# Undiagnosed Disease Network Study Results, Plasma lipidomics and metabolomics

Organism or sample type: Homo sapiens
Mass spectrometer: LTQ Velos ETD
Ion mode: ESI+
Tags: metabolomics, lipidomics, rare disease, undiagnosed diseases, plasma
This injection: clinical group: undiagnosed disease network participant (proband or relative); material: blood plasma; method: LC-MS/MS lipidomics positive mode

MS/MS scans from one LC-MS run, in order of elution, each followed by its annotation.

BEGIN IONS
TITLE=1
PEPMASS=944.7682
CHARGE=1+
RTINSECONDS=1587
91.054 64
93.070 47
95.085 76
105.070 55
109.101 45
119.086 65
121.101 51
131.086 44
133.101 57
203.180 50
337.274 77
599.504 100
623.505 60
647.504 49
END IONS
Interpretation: Level 3: TG 58:10 | C61H98O6 | [M+NH4]+. Sum composition; the individual chains are not resolved.
Peak assignments: 91.054 C7H7+ | 93.070 C7H9+ | 95.085 C7H11+ | 105.070 C8H9+ | 109.101 C8H13+ | 119.086 C9H11+ | 121.101 C9H13+ | 131.086 C10H11+ | 133.101 C10H13+ | 203.180 C15H23+ | 337.274 C21H37O3+ | 599.504 C39H67O4+ | 623.505 C41H67O4+ | 647.504 C43H67O4+

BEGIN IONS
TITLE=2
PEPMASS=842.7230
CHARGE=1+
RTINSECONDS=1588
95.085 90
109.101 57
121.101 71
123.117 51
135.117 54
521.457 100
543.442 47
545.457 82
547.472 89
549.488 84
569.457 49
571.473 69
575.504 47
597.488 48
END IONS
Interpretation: Lipid: TG 50:5 (C53H92O6, [M+NH4]+). Only the total of carbons and double bonds is known.
Peak assignments: 95.085 C7H11+ | 109.101 C8H13+ | 121.101 C9H13+ | 123.117 C9H15+ | 135.117 C10H15+ | 521.457 C33H61O4+ | 543.442 C35H59O4+ | 545.457 C35H61O4+ | 547.472 C35H63O4+ | 549.488 C35H65O4+ | 569.457 C37H61O4+ | 571.473 C37H63O4+ | 575.504 C37H67O4+ | 597.488 C39H65O4+

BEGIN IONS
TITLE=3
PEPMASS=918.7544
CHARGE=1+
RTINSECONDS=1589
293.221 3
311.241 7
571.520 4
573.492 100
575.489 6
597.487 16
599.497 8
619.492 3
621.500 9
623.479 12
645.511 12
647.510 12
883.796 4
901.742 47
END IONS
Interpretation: The ion is C59H100NO6+. Likely class: Glycerolipids.
Peak assignments: 573.492 C40H63NO+• | 597.487 C39H65O4+ | 645.511 C40H69O6+ | 647.510 C39H69NO6+•

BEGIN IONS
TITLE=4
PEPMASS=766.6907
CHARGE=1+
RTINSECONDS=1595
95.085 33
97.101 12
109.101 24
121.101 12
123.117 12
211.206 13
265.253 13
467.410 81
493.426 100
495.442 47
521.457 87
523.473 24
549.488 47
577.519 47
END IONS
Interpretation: Level 3: TG 44:1 | C47H88O6 | [M+NH4]+.
Peak assignments: 95.085 C7H11+ | 97.101 C7H13+ | 109.101 C8H13+ | 121.101 C9H13+ | 123.117 C9H15+ | 211.206 C14H27O+ | 265.253 C18H33O+ | 467.410 C29H55O4+ | 493.426 C31H57O4+ | 495.442 C31H59O4+ | 521.457 C33H61O4+ | 523.473 C33H63O4+ | 549.488 C35H65O4+ | 577.519 C37H69O4+

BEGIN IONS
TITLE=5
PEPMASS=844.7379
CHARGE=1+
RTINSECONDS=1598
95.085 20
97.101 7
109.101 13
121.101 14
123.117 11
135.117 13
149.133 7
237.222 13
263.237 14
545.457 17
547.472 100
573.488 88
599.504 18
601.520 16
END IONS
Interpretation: [M+NH4]+ of TG 50:4, C53H94O6 (rule-based lipid annotation).
Peak assignments: 95.085 C7H11+ | 97.101 C7H13+ | 109.101 C8H13+ | 121.101 C9H13+ | 123.117 C9H15+ | 135.117 C10H15+ | 149.133 C11H17+ | 237.222 C16H29O+ | 263.237 C18H31O+ | 545.457 C35H61O4+ | 547.472 C35H63O4+ | 573.488 C37H65O4+ | 599.504 C39H67O4+ | 601.520 C39H69O4+

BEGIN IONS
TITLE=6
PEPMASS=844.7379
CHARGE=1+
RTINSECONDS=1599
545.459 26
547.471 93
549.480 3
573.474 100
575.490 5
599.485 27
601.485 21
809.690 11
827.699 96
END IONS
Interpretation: The ion is C53H98NO6+.
Peak assignments: 545.459 C35H61O4+ | 547.471 C35H63O4+ | 573.474 C36H63NO4+• | 601.485 C38H65O5+

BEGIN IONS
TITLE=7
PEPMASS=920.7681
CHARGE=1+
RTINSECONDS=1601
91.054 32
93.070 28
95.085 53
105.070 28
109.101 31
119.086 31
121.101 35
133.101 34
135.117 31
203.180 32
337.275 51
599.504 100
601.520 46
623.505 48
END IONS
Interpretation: Lipid: TG 56:8 (C59H98O6, [M+NH4]+).
Peak assignments: 91.054 C7H7+ | 93.070 C7H9+ | 95.085 C7H11+ | 105.070 C8H9+ | 109.101 C8H13+ | 119.086 C9H11+ | 121.101 C9H13+ | 133.101 C10H13+ | 135.117 C10H15+ | 203.180 C15H23+ | 337.275 C21H37O3+ | 599.504 C39H67O4+ | 601.520 C39H69O4+ | 623.505 C41H67O4+

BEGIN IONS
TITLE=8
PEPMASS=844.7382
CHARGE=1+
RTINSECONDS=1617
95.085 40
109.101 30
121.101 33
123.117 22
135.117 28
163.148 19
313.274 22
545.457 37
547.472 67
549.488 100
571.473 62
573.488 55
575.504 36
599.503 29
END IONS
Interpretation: Lipid: TG 50:4 (C53H94O6, [M+NH4]+).
Peak assignments: 95.085 C7H11+ | 109.101 C8H13+ | 121.101 C9H13+ | 123.117 C9H15+ | 135.117 C10H15+ | 163.148 C12H19+ | 313.274 C19H37O3+ | 545.457 C35H61O4+ | 547.472 C35H63O4+ | 549.488 C35H65O4+ | 571.473 C37H63O4+ | 573.488 C37H65O4+ | 575.504 C37H67O4+ | 599.503 C39H67O4+
